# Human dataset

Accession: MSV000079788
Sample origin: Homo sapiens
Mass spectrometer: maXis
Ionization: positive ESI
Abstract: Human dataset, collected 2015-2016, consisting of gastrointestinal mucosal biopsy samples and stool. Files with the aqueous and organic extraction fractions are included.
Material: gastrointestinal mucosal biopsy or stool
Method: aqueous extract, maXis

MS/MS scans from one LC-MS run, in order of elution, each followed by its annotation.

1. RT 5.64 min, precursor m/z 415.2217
168.1010 (1.000) = C9H14NO2+
123.0436 (0.376) = C7H7O2+
108.0805 (0.270) = C7H10N+
232.0983 (0.179)
150.0907 (0.178) = C9H12NO+
169.1055 (0.133)
166.0853 (0.130) = C9H12NO2+
180.1036 (0.104)
293.1841 (0.104)
109.0840 (0.081)
167.0924 (0.078)
357.1985 (0.078)
230.1169 (0.069) = C14H16NO2+
290.1352 (0.063)
133.0660 (0.061)
261.1229 (0.060) = C14H17N2O3+
354.1848 (0.055)
243.1179 (0.053)
294.1815 (0.052)
345.1819 (0.051) = C19H25N2O4+ loss of C4H6O
259.1053 (0.050)
292.1144 (0.050)
211.1339 (0.049)
205.1310 (0.049)
289.1656 (0.049)
371.1871 (0.049)
126.0888 (0.048)
233.1628 (0.048)
316.1550 (0.048) = C18H22NO4+ loss of C5H9NO
396.3083 (0.048)
160.1103 (0.047)
275.1775 (0.047)
263.1543 (0.047) = C18H19N2+
143.0856 (0.046) = C11H11+
159.1193 (0.046)
413.2470 (0.046)
Call: The ion is C23H31N2O5+. Estimated probability 0.93.

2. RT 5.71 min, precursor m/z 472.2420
287.1389 (1.000) = C16H19N2O3+
347.1570 (0.471)
472.2406 (0.424) = precursor
329.1479 (0.413) = C18H21N2O4+
454.2328 (0.400) = C25H32N3O5+ loss of H2O
180.1011 (0.343) = C10H14NO2+
269.1264 (0.224) = C13H19NO5+•
288.1390 (0.183)
412.2217 (0.178) = C23H30N3O4+ loss of C2H4O2
330.1447 (0.149) = C17H20N3O4+
345.1435 (0.147) = C18H21N2O5+
455.2356 (0.144)
168.0996 (0.139)
227.1199 (0.122)
348.1604 (0.101)
394.2145 (0.101)
413.2257 (0.101)
311.1431 (0.093) = C23H19O+
126.0915 (0.087) = C7H12NO+
328.1529 (0.084) = C19H22NO4+
357.1577 (0.082)
346.1466 (0.081)
162.0898 (0.079)
270.1148 (0.077)
133.0656 (0.076) = C9H9O+
303.1769 (0.076)
266.1167 (0.073) = C17H16NO2+
345.1826 (0.073)
301.1531 (0.070) = C17H21N2O3+
120.0792 (0.069)
214.1095 (0.064)
182.0806 (0.064) = C9H12NO3+
147.1181 (0.063)
220.1089 (0.061)
260.1320 (0.060)
291.1327 (0.059) = C15H19N2O4+
Call: Likely formula C25H33N3O6 ([M+H]+, ion C25H34N3O6+). Estimated probability 0.94.

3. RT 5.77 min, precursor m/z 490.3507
273.2208 (1.000) = C19H29O+
412.3195 (0.523) = C27H42NO2+ loss of C2H6O3
443.3134 (0.366) = C28H43O4+ loss of CH5NO
255.2096 (0.305) = C19H27+
161.1325 (0.291) = C12H17+
135.0808 (0.286) = C9H11O+
274.2237 (0.198)
147.0802 (0.172) = C10H11O+
395.2918 (0.136)
149.0955 (0.136) = C10H13O+
413.3235 (0.131)
383.2919 (0.113)
444.3163 (0.098)
256.2126 (0.076)
147.1165 (0.063) = C11H15+
472.3398 (0.057) = C29H46NO4+ loss of H2O
159.1156 (0.051)
136.0830 (0.045)
173.1323 (0.042) = C13H17+
180.1010 (0.041) = C10H14NO2+
Call: Likely formula C29H47NO5 ([M+H]+, ion C29H48NO5+). Class: Steroids and steroid derivatives. Estimated probability 0.95.
Chance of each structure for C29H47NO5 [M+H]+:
CC(=O)OC1CC(CO)CNC12OC1CC3C4CCC5CC(O)CCC5(C)C4CCC3(C)C1C2C (in silico) 0.10
not listed 0.90

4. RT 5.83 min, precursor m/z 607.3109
180.1019 (1.000) = C10H14NO2+
464.2166 (0.603) = C26H30N3O5+
465.2216 (0.522)
303.1689 (0.415) = C17H23N2O3+
589.2999 (0.391) = C33H41N4O6+ loss of H2O
299.1378 (0.310) = C17H19N2O3+
466.2285 (0.273)
301.1531 (0.247) = C17H21N2O3+
348.2062 (0.187) = C22H26N3O+
590.3066 (0.181)
406.2119 (0.177) = C24H28N3O3+
421.2324 (0.167) = C22H33N2O6+
392.1950 (0.086) = C23H26N3O3+
480.2112 (0.076) = C26H30N3O6+
346.1893 (0.072)
587.2813 (0.071)
181.1053 (0.070)
302.1559 (0.060)
484.2410 (0.059)
484.2742 (0.058)
591.3025 (0.057)
124.0755 (0.056) = C7H10NO+
405.2010 (0.052) = C21H29N2O6+
317.1489 (0.052) = C17H21N2O4+
300.1385 (0.051)
304.1731 (0.049)
481.2138 (0.047)
452.2172 (0.046) = C25H30N3O5+
463.2049 (0.046)
447.2126 (0.045) = C23H31N2O7+
422.2346 (0.045)
468.2456 (0.045)
333.1812 (0.042) = C18H25N2O4+
136.1109 (0.041)
Call: Likely formula C33H42N4O7 ([M+H]+, ion C33H43N4O7+). Class: Tetrapyrroles and derivatives. Estimated probability 0.92.

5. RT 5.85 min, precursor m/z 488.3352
428.3140 (1.000) = C27H42NO3+ loss of C2H4O2
273.2202 (0.614) = C19H29O+
271.2047 (0.572) = C19H27O+
488.3342 (0.518) = precursor
486.2574 (0.438)
361.1744 (0.415)
429.3172 (0.329)
412.3200 (0.325) = C27H42NO2+ loss of C2H4O3
253.1951 (0.319) = C19H25+
410.3041 (0.313) = C27H40NO2+ loss of C2H6O3
180.1021 (0.312) = C10H14NO2+
135.0807 (0.271) = C9H11O+
161.1322 (0.260) = C12H17+
255.2080 (0.228)
381.2772 (0.224) = C26H37O2+
443.3148 (0.212) = C28H43O4+ loss of CH3NO
470.3240 (0.211) = C29H44NO4+ loss of H2O
274.2235 (0.156)
346.1501 (0.150)
149.0952 (0.150) = C10H13O+
194.0803 (0.144) = C10H12NO3+
272.2075 (0.139)
161.0976 (0.127)
411.3049 (0.126)
362.1783 (0.125)
159.1173 (0.119) = C12H15+
157.1016 (0.114) = C12H13+
168.1003 (0.105)
165.0913 (0.104) = C10H13O2+
147.1174 (0.101) = C11H15+
345.1452 (0.099)
121.0662 (0.097)
147.0808 (0.096) = C10H11O+
182.0796 (0.095)
383.2917 (0.095)
301.1534 (0.093)
Call: The ion is C29H46NO5+. Class: Steroids and steroid derivatives. Estimated probability 0.99.

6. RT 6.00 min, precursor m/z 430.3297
412.3188 (1.000) = C27H42NO2+ loss of H2O
146.0270 (0.314)
430.3278 (0.312) = precursor
414.3302 (0.302)
180.1016 (0.255) = C10H14NO2+
413.3193 (0.242)
161.1321 (0.216) = C12H17+
273.2197 (0.214)
166.0883 (0.167)
383.2955 (0.150) = C26H39O2+ loss of CH5NO
271.2064 (0.141) = C19H27O+
162.1305 (0.134)
255.2107 (0.114) = C19H27+
112.0748 (0.113) = C6H10NO+
272.2058 (0.101)
415.3249 (0.100)
145.1007 (0.090) = C11H13+
311.0986 (0.083)
379.3027 (0.082)
274.2225 (0.075)
170.1137 (0.073)
364.1640 (0.073)
228.0600 (0.069)
293.0937 (0.068)
109.1031 (0.065)
168.1007 (0.063)
266.0994 (0.063)
276.1241 (0.063)
299.1806 (0.063)
161.0945 (0.062)
293.2087 (0.060)
231.1772 (0.059)
410.1786 (0.059)
233.1982 (0.059)
110.0940 (0.057)
135.1143 (0.057)
Call: The ion is C27H44NO3+. Estimated probability 0.92.

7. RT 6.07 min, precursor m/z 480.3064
253.1405 (1.000)
184.0732 (0.390) = C5H15NO4P+
104.1069 (0.233) = C5H14NO+
168.1030 (0.134)
209.1340 (0.094)
359.1625 (0.092)
313.1491 (0.091)
185.0769 (0.084)
324.1633 (0.084)
180.1020 (0.082) = C10H14NO2+
125.0001 (0.078) = C2H6O4P+
382.3466 (0.078)
478.3332 (0.066)
126.0901 (0.062)
166.0877 (0.061)
470.2660 (0.061)
150.0954 (0.060)
271.1451 (0.060)
239.1097 (0.059)
478.3836 (0.059)
116.0745 (0.057)
159.1138 (0.057)
478.2163 (0.057)
477.2531 (0.056)
315.1712 (0.055)
345.1867 (0.055)
215.1034 (0.055) = C7H20O5P+
327.1371 (0.054)
441.2784 (0.054)
252.1540 (0.053)
256.0829 (0.053)
436.1501 (0.053)
257.1899 (0.053) = C18H25O+
336.0744 (0.053)
208.0557 (0.051)
250.1909 (0.051)
Call: LPC 15:1, C23H46NO7P, [M+H]+; lysophosphatidylcholine by its class-specific fragments.

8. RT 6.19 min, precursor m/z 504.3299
273.2208 (1.000) = C19H29O+
444.3085 (0.810) = C27H42NO4+ loss of C2H4O2
504.3282 (0.486) = precursor
180.1013 (0.394) = C10H14NO2+
445.3132 (0.306)
255.2092 (0.252)
274.2220 (0.240)
161.1314 (0.237) = C12H17+
179.0686 (0.227)
486.3214 (0.186) = C29H44NO5+ loss of H2O
107.0860 (0.162) = C8H11+
147.1152 (0.156)
170.0832 (0.153)
192.1008 (0.140) = C11H14NO2+
415.2852 (0.136) = C26H39O4+ loss of C3H7NO2
166.0846 (0.133)
168.1033 (0.133)
210.1096 (0.125)
275.2278 (0.116)
119.0843 (0.103)
487.3266 (0.100)
114.0539 (0.097) = C5H8NO2+
153.0916 (0.097) = C9H13O2+
345.2809 (0.097)
410.2994 (0.095)
198.1138 (0.094)
229.1991 (0.094)
131.0846 (0.094) = C10H11+
159.1142 (0.092)
121.1015 (0.092) = C9H13+
145.1031 (0.091)
163.1080 (0.091)
164.1057 (0.091)
165.0539 (0.091) = C9H9O3+
345.1747 (0.089)
489.2677 (0.089)
Call: Likely formula C29H45NO6 ([M+H]+, ion C29H46NO6+). Estimated probability 0.91.
Chance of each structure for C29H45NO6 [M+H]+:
CC(=O)OC1CC(C(=O)O)CNC12OC1CC3C4CCC5CC(O)CCC5(C)C4CCC3(C)C1C2C (in silico) 0.11
not listed 0.89

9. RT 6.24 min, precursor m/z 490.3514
430.3300 (1.000) = C27H44NO3+ loss of C2H4O2
273.2205 (0.771) = C19H29O+
490.3516 (0.560) = precursor
412.3195 (0.500) = C27H42NO2+ loss of C2H6O3
431.3323 (0.342)
255.2094 (0.332) = C19H27+
161.1324 (0.276) = C12H17+
383.2926 (0.273) = C26H39O2+
428.3151 (0.262) = C27H42NO3+ loss of C2H6O2
271.2044 (0.179) = C19H27O+
472.3399 (0.167) = C29H46NO4+ loss of H2O
274.2240 (0.151)
135.0805 (0.128) = C9H11O+
488.3333 (0.124)
429.3172 (0.118)
413.3204 (0.113)
384.2964 (0.110)
121.0641 (0.105) = C8H9O+
381.2763 (0.098)
410.3031 (0.095)
443.3082 (0.083)
161.0956 (0.079) = C11H13O+
178.1235 (0.077)
165.0909 (0.077) = C10H13O2+
473.3440 (0.071)
272.2090 (0.070)
147.0794 (0.069) = C10H11O+
470.3206 (0.069)
256.2140 (0.067)
147.1174 (0.063) = C11H15+
149.0953 (0.063) = C10H13O+
432.3341 (0.063)
133.1020 (0.062) = C10H13+
156.1021 (0.062) = C8H14NO2+
471.3320 (0.058)
159.1159 (0.056) = C12H15+
Call: The ion is C29H48NO5+. Class: Steroids and steroid derivatives. Estimated probability 1.00.

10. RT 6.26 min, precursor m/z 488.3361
428.3148 (1.000) = C27H42NO3+ loss of C2H4O2
271.2051 (0.570) = C19H27O+
488.3357 (0.413) = precursor
410.3038 (0.351) = C27H40NO2+ loss of C2H6O3
430.3282 (0.295)
429.3184 (0.274)
381.2776 (0.257) = C26H37O2+
161.1323 (0.215) = C12H17+
273.2206 (0.186) = C19H29O+
412.3178 (0.132)
272.2082 (0.121)
470.3251 (0.114) = C29H44NO4+ loss of H2O
383.2916 (0.107)
411.3049 (0.095)
255.2093 (0.079)
382.2799 (0.078)
431.3322 (0.073)
121.0650 (0.066) = C8H9O+
472.3378 (0.063)
161.0959 (0.062) = C11H13O+
165.0909 (0.058) = C10H13O2+
471.3250 (0.053)
179.1064 (0.046) = C11H15O2+
178.1212 (0.040)
Call: Likely formula C29H45NO5 ([M+H]+, ion C29H46NO5+). Class: Steroids and steroid derivatives. Estimated probability 0.96.

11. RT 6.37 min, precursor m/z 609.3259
301.1537 (1.000) = C17H21N2O3+
180.1019 (0.521) = C10H14NO2+
484.2441 (0.419) = C26H34N3O6+
168.1016 (0.298) = C9H14NO2+
302.1576 (0.230)
293.1855 (0.217) = C16H25N2O3+
150.0918 (0.172) = C9H12NO+
317.1488 (0.160) = C17H21N2O4+
275.1738 (0.155)
486.2521 (0.141) = C30H34N2O4+•
305.1481 (0.116) = C16H21N2O4+
166.0849 (0.096)
343.1626 (0.091)
181.1048 (0.087)
303.1619 (0.085)
468.2444 (0.085)
485.2441 (0.084) = C30H33N2O4+
287.1379 (0.074) = C16H19N2O3+
609.3271 (0.074) = precursor
466.2308 (0.065)
593.3307 (0.063)
331.1624 (0.060)
347.1593 (0.054) = C18H23N2O5+
344.1725 (0.050)
487.2563 (0.047)
305.1809 (0.046) = C12H25N4O5+
318.1529 (0.046)
126.0915 (0.046) = C7H12NO+
273.1692 (0.042) = C14H25O5+
136.1133 (0.041)
233.1643 (0.041) = C14H21N2O+
591.3193 (0.041) = C33H43N4O6+ loss of H2O
108.0821 (0.041)
Call: Likely formula C33H44N4O7 ([M+H]+, ion C33H45N4O7+). Class: Tetrapyrroles and derivatives. Estimated probability 0.91.
Chance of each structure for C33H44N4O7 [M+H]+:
CCC1=C(C)C(Cc2[nH]c(Cc3[nH]c(CC4NC(=O)C(C)=C4CCO)c(C)c3CCC(=O)O)c(CCC(=O)O)c2C)NC1=O 0.13
not listed 0.87

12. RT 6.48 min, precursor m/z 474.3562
414.3352 (1.000) = C27H44NO2+ loss of C2H4O2
273.2201 (0.849) = C19H29O+
474.3557 (0.496) = precursor
415.3379 (0.362)
385.3071 (0.295)
255.2092 (0.281)
161.1324 (0.277) = C12H17+
274.2242 (0.214)
149.0953 (0.171) = C10H13O+
456.3424 (0.156)
386.3132 (0.147)
256.2122 (0.142)
163.1126 (0.119)
396.3230 (0.118)
147.1154 (0.096)
175.1472 (0.077) = C13H19+
131.0840 (0.066)
397.3130 (0.066)
180.1002 (0.064)
159.1161 (0.061) = C12H15+
162.1311 (0.061)
173.1304 (0.057)
457.3472 (0.053)
187.1493 (0.051)
189.1651 (0.051)
166.1252 (0.049)
140.1077 (0.048) = C8H14NO+
126.0907 (0.048) = C7H12NO+
203.1751 (0.046)
119.0864 (0.043)
135.1165 (0.043) = C10H15+
145.1005 (0.043) = C11H13+
121.0656 (0.042) = C8H9O+
109.0991 (0.041)
275.2306 (0.040)
Call: The ion is C29H48NO4+. Class: Steroids and steroid derivatives. Estimated probability 0.99.

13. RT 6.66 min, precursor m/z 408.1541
263.0813 (1.000) = C16H11N2O2+
264.0842 (0.192)
281.0909 (0.176) = C16H13N2O3+
291.0758 (0.141) = C17H11N2O3+
309.0858 (0.120) = C17H13N2O4+ loss of C5H9NO
206.0824 (0.062)
408.1530 (0.060) = precursor
282.0959 (0.043)
Call: Likely formula C22H21N3O5 ([M+H]+, ion C22H22N3O5+). Estimated probability 0.91.
Chance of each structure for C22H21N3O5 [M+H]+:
CC(C)C(NC(=O)c1cc2c([nH]c3ccccc32)c(-c2ccc(CO)o2)n1)C(=O)O (in silico) 0.23
not listed 0.77

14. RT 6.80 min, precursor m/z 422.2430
130.0658 (1.000) = C9H8N+
168.1017 (0.405) = C9H14NO2+
180.1017 (0.290) = C10H14NO2+
131.0691 (0.103)
293.1847 (0.089) = C16H25N2O3+
108.0808 (0.054) = C7H10N+
150.0909 (0.047) = C9H12NO+
Call: Likely formula C25H31N3O3 ([M+H]+, ion C25H32N3O3+). Estimated probability 0.90.

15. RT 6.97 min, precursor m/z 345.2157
285.1956 (1.000) = C18H25N2O+ loss of C2H4O2
146.0599 (0.380) = C9H8NO+
284.1999 (0.373) = C19H26NO+ loss of CH3NO2
345.2157 (0.368) = precursor
184.0752 (0.226) = C12H10NO+
147.0562 (0.218)
219.0762 (0.218) = C11H11N2O3+
206.0677 (0.180) = C10H10N2O3+•
162.0547 (0.124) = C9H8NO2+
286.1971 (0.122)
161.0699 (0.105) = C9H9N2O+
216.0631 (0.101)
172.0394 (0.100) = C10H6NO2+
240.2329 (0.090)
185.0729 (0.078)
201.0657 (0.075) = C11H9N2O2+
170.0595 (0.066) = C11H8NO+
207.0755 (0.064) = C10H11N2O3+
205.0597 (0.064) = C10H9N2O3+
160.0648 (0.062)
187.0855 (0.052) = C11H11N2O+
299.2094 (0.051)
327.2053 (0.049) = C20H27N2O2+ loss of H2O
175.0848 (0.049)
220.0775 (0.047)
282.1844 (0.044) = C19H24NO+ loss of CH5NO2
199.0866 (0.042) = C12H11N2O+
310.1772 (0.041)
218.0813 (0.040) = C12H12NO3+
Call: Likely formula C20H28N2O3 ([M+H]+, ion C20H29N2O3+). Estimated probability 0.84.

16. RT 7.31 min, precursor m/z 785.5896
357.2780 (1.000) = C24H37O2+
358.2804 (0.243)
339.2668 (0.125) = C24H35O+
375.2888 (0.068) = C24H39O3+
Call: The ion is C48H81O8+. Class: Steroids and steroid derivatives. Estimated probability 1.00.
Chance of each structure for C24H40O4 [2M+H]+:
Deoxycholic acid, CC(CCC(=O)O)C1CCC2C3CCC4CC(O)CCC4(C)C3CC(O)C12C 0.30
ChenoDeoxyCholic acid, CC(CCC(=O)O)C1CCC2C3C(O)CC4CC(O)CCC4(C)C3CCC12C 0.13
Hyodeoxycholic acid, CC(CCC(=O)O)C1CCC2C3CC(O)C4CC(O)CCC4(C)C3CCC12C 0.05
CC(CCC(=O)O)C1CCC2C3CCC4CC(O)CCC4(C)C3C(O)CC12C 0.04
1beta,3alpha-Dihydroxy-5beta-cholan-24-oic Acid, CC(CCC(=O)O)C1CCC2C3CCC4CC(O)CC(O)C4(C)C3CCC12C 0.03
not listed 0.45

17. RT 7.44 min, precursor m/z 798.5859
391.2831 (1.000) = C24H39O4+
373.2720 (0.913) = C24H37O3+
413.2645 (0.908)
355.2620 (0.467) = C24H35O2+
411.2488 (0.399)
392.2859 (0.291)
374.2749 (0.270)
605.3931 (0.240) = C34H55NO8+•
309.2570 (0.200) = C23H33+
605.8969 (0.192)
410.2566 (0.167)
337.2507 (0.110)
356.2658 (0.105)
401.2511 (0.089)
393.2917 (0.077)
401.7539 (0.069)
412.2494 (0.069)
375.2784 (0.066)
409.2491 (0.064)
606.3984 (0.064)
410.7575 (0.058)
414.2689 (0.051)
371.2560 (0.049)
408.2199 (0.047)
180.1017 (0.044) = C10H14NO2+
310.2603 (0.041)
Call: The ion is C48H80NO8+. This ion alone may not settle the call. Estimated probability 0.91.

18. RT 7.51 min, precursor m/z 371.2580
147.1168 (1.000) = C11H15+
145.1006 (0.609) = C11H13+
199.1478 (0.524) = C15H19+
213.1643 (0.461) = C16H21+
161.1315 (0.380) = C12H17+
325.2498 (0.379)
159.1165 (0.344) = C12H15+
171.1180 (0.302)
107.0861 (0.295) = C8H11+
337.2498 (0.277)
133.1003 (0.252) = C10H13+
131.0836 (0.249)
185.1314 (0.245) = C14H17+
197.1320 (0.239) = C15H17+
355.2585 (0.232)
309.2535 (0.225)
169.1003 (0.222) = C13H13+
157.1000 (0.220)
187.1460 (0.214)
201.1632 (0.199) = C15H21+
307.2381 (0.198)
121.1026 (0.195)
209.1283 (0.192)
105.0699 (0.184) = C8H9+
335.2361 (0.183) = C24H31O+ loss of 2 H2O
135.1161 (0.176) = C10H15+
143.0853 (0.176) = C11H11+
319.2373 (0.159)
353.2473 (0.155) = C24H33O2+ loss of H2O
227.1761 (0.152)
165.1235 (0.151)
225.1651 (0.148)
119.0857 (0.143) = C9H11+
356.2613 (0.143)
215.1785 (0.140) = C16H23+
259.1658 (0.140)
Call: The ion is C24H35O3+. Class: Steroids and steroid derivatives. Estimated probability 1.00.
Chance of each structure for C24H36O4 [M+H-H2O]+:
3,12-Diketocholanic acid, CC(CCC(=O)O)C1CCC2C3CCC4CC(=O)CCC4(C)C3CC(=O)C12C 0.42
not listed 0.58
